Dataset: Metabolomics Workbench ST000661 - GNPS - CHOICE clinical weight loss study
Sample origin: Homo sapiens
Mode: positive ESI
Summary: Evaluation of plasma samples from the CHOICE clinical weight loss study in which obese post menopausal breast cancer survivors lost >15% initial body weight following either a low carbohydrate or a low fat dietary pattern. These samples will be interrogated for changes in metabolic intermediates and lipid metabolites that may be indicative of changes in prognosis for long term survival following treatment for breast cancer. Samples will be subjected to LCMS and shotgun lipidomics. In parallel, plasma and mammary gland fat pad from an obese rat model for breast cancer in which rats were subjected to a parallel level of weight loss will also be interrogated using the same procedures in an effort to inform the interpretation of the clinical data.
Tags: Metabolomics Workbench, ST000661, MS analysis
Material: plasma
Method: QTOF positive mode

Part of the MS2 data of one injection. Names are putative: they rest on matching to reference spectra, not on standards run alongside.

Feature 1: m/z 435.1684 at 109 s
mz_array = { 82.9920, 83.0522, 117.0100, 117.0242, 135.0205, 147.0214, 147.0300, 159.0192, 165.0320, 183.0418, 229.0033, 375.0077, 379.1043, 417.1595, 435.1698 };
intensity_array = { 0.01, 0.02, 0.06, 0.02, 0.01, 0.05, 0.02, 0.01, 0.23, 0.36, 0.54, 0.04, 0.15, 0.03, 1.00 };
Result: Ion C19H33O7P2+, likely [M+H]+ of C19H32O7P2; structure open. Class: Benzene and substituted derivatives.
Structure candidates for C19H32O7P2 [M+H]+, most likely first: 0.20 CC(C)(C)c1ccc(OP2OCC(CO)(COP(O)O)CO2)c(C(C)(C)C)c1 (in silico); 0.80 not listed
Annotated peaks: 435.1698 = C19H33O7P2+ precursor; 417.1595 = C19H31O6P2+ (H2O lost); 229.0033 = C5H11O6P2+; 165.0320 = C5H10O4P+; 147.0214 = C5H8O3P+

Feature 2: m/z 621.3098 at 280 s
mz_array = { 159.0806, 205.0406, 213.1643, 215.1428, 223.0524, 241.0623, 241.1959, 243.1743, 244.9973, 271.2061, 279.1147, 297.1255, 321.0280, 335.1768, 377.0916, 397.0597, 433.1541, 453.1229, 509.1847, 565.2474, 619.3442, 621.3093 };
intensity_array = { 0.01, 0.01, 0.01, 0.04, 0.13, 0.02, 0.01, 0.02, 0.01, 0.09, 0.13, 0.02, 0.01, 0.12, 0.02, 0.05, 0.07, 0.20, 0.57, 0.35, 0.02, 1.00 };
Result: Ion C33H51O7P2+, likely [M+H]+ of C33H50O7P2; structure open.
Structure candidates for C33H50O7P2 [M+H]+, most likely first: 0.30 CC(C)(C)c1ccc(OP2OCC3(CO2)COP(=O)(Oc2ccc(C(C)(C)C)cc2C(C)(C)C)OC3)c(C(C)(C)C)c1; 0.04 CC(C)(C)c1ccc(OP2(=O)OCC3(CO2)COP(=O)(c2ccc(C(C)(C)C)cc2C(C)(C)C)OC3)c(C(C)(C)C)c1 (in silico); 0.66 not listed
Annotated peaks: 621.3093 = C33H51O7P2+ precursor; 565.2474 = C29H43O7P2+ (C4H8 lost); 509.1847 = C25H35O7P2+; 453.1229 = C21H27O7P2+; 433.1541 = C19H31O7P2+; 397.0597 = C17H19O7P2+; 335.1768 = C19H28O3P+; 279.1147 = C15H20O3P+; 271.2061 = C19H27O+; 223.0524 = C11H12O3P+; 215.1428 = C15H19O+

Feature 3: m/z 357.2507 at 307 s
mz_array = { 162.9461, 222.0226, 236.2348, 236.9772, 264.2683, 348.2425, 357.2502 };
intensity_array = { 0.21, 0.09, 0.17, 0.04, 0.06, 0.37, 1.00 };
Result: No confident match or formula.

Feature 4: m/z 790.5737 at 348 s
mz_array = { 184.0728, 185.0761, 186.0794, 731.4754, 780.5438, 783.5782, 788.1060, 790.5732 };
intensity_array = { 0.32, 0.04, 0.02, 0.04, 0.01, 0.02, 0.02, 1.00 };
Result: ether phosphatidylcholine; PC O-38:7; C46H80NO7P; [M+H]+.
Annotated peaks: 790.5732 = C46H81NO7P+ precursor; 184.0728 = C5H15NO4P+

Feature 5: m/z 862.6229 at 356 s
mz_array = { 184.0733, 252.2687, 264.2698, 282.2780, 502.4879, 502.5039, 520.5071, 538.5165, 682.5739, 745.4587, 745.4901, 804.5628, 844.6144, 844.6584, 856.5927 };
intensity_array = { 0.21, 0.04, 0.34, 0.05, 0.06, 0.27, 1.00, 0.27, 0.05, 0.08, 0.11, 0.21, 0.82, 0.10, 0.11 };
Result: C46H87NO13, [M+H]+: Hex2Cer 18:1;O2/16:0 or an isomer (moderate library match).
Annotated peaks: 538.5165 = C34H68NO3+; 520.5071 = C34H66NO2+; 282.2780 = C18H36NO+; 264.2698 = C18H34N+

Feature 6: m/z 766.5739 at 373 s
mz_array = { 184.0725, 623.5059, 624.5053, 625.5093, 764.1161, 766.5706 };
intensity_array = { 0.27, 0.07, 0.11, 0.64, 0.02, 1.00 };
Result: Ion formula C44H81NO7P+; adduct and structure open.
Annotated peaks: 766.5706 = C44H81NO7P+ precursor; 623.5059 = C41H67O4+; 184.0725 = C5H15NO4P+

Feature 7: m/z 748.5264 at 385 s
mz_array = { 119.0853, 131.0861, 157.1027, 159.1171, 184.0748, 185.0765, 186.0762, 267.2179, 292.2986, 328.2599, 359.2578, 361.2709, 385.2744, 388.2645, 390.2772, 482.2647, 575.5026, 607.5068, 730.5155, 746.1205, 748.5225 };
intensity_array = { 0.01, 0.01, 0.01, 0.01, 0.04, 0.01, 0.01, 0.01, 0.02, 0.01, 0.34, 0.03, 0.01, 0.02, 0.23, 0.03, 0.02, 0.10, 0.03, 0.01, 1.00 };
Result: Level 4: C43H75NO7P+.
Annotated peaks: 748.5225 = C43H75NO7P+ precursor; 730.5155 = C43H73NO6P+ (H2O lost); 575.5026 = C37H67O4+; 482.2647 = C25H41NO6P+; 388.2645 = C27H34NO+; 359.2578 = C23H35O3+; 292.2986 = C20H38N+; 184.0748 = C12H10NO+

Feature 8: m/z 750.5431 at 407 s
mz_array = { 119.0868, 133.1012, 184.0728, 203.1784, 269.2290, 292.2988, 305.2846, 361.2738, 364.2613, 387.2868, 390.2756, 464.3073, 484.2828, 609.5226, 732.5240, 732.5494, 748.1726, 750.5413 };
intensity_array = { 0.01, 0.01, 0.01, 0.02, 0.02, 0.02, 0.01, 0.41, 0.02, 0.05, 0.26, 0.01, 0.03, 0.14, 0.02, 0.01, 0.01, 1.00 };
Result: Ion C43H77NO7P+, likely [M+H]+ of C43H76NO7P; structure open. Class: Glycerophospholipids.
Annotated peaks: 750.5413 = C43H77NO7P+ precursor; 484.2828 = C25H43NO6P+; 390.2756 = C20H41NO4P+; 364.2613 = C18H39NO4P+; 361.2738 = C23H37O3+; 292.2988 = C20H38N+

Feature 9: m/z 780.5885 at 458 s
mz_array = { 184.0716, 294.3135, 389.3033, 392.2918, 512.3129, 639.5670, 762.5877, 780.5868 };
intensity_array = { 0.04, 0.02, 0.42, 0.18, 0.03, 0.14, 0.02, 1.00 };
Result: Ion formula C45H83NO7P+; adduct and structure open. Class: Glycerophospholipids.
Annotated peaks: 780.5868 = C45H83NO7P+ precursor; 512.3129 = C27H47NO6P+; 392.2918 = C20H43NO4P+; 389.3033 = C25H41O3+

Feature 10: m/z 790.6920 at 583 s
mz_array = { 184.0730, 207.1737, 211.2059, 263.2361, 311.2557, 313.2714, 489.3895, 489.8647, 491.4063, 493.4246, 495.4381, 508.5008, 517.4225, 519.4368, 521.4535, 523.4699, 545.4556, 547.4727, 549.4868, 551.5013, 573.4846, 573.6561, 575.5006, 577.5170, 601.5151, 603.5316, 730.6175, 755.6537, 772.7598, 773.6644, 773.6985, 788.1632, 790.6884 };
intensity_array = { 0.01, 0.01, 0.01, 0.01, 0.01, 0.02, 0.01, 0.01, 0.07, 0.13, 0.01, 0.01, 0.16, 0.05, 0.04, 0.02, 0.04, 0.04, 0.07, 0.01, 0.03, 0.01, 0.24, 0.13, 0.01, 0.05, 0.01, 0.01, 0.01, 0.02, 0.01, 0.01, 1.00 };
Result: triacylglycerol; TG 46:3; C49H88O6; [M+NH4]+.
Annotated peaks: 790.6884 = C49H92NO6+ precursor; 773.6644 = C49H89O6+ (NH3 lost); 755.6537 = C49H87O5+ (H2O + NH3 lost); 603.5316 = C39H71O4+; 577.5170 = C37H69O4+; 575.5006 = C37H67O4+; 551.5013 = C35H67O4+; 549.4868 = C35H65O4+; 547.4727 = C35H63O4+; 545.4556 = C35H61O4+; 523.4699 = C33H63O4+; 517.4225 = C33H57O4+; 493.4246 = C31H57O4+

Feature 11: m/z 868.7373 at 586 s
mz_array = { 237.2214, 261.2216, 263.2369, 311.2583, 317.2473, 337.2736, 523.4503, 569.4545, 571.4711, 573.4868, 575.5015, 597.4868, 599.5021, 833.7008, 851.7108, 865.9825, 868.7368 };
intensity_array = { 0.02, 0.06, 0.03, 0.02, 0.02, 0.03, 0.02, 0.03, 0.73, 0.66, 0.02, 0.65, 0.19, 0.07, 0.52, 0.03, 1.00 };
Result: [M+NH4]+ of TG 52:6, C55H94O6 (rule-based lipid annotation).
Annotated peaks: 868.7368 = C55H98NO6+ precursor; 851.7108 = C55H95O6+ (NH3 lost); 833.7008 = C55H93O5+ (H2O + NH3 lost); 599.5021 = C39H67O4+; 597.4868 = C39H65O4+; 573.4868 = C37H65O4+; 571.4711 = C37H63O4+; 569.4545 = C37H61O4+; 261.2216 = C18H29O+

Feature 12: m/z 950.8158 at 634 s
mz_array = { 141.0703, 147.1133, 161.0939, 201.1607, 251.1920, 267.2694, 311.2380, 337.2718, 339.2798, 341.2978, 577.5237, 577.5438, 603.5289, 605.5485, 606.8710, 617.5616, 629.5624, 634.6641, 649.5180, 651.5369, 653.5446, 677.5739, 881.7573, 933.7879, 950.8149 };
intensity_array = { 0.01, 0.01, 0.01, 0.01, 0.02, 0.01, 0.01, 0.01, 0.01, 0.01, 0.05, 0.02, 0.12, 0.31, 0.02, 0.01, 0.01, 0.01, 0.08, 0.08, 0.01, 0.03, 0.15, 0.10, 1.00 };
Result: triacylglycerol; TG 58:7; C61H104O6; [M+NH4]+. Only the total of carbons and double bonds is known.
Annotated peaks: 950.8149 = C61H108NO6+ precursor; 933.7879 = C61H105O6+ (NH3 lost); 881.7573 = C57H101O6+ (C4H7N lost); 651.5369 = C43H71O4+; 649.5180 = C43H69O4+; 605.5485 = C39H73O4+; 577.5237 = C40H67NO+•; 267.2694 = C18H35O+

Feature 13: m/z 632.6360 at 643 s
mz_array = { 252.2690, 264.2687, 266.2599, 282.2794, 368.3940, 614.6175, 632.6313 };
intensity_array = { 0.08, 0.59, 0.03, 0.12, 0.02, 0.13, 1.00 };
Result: Head-group and chain ions give ceramide: Cer 18:1;O2/24:0, C42H83NO3, [M+H-H2O]+. Double-bond positions are not determined.
Annotated peaks: 632.6313 = C42H82NO2+ precursor; 282.2794 = C18H36NO+; 264.2687 = C18H34N+; 252.2690 = C17H34N+

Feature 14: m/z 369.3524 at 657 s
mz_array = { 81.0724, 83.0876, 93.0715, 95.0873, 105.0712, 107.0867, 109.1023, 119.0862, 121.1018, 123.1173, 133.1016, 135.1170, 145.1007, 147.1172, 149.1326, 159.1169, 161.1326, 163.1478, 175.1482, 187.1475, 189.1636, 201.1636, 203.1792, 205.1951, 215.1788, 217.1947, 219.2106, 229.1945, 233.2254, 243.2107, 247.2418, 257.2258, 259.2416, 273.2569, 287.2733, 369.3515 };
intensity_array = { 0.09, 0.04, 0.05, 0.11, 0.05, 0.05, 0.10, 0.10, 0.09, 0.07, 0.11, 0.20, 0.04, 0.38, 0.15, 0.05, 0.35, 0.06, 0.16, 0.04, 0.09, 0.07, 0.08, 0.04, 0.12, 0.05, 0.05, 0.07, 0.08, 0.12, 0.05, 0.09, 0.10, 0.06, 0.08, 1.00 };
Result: Ion formula C27H45+; adduct and structure open.
Annotated peaks: 369.3515 = C27H45+ precursor; 287.2733 = C21H35+ (C6H10 lost); 273.2569 = C20H33+ (C7H12 lost); 259.2416 = C19H31+; 257.2258 = C19H29+; 247.2418 = C18H31+; 243.2107 = C18H27+; 233.2254 = C17H29+; 229.1945 = C17H25+; 219.2106 = C16H27+; 217.1947 = C16H25+; 215.1788 = C16H23+; 205.1951 = C15H25+; 203.1792 = C15H23+; 201.1636 = C15H21+; 189.1636 = C14H21+; 187.1475 = C14H19+; 175.1482 = C13H19+; 163.1478 = C12H19+; 161.1326 = C12H17+; 159.1169 = C12H15+; 149.1326 = C11H17+; 147.1172 = C11H15+; 145.1007 = C11H13+; 135.1170 = C10H15+; 133.1016 = C10H13+; 123.1173 = C9H15+; 121.1018 = C9H13+; 119.0862 = C9H11+
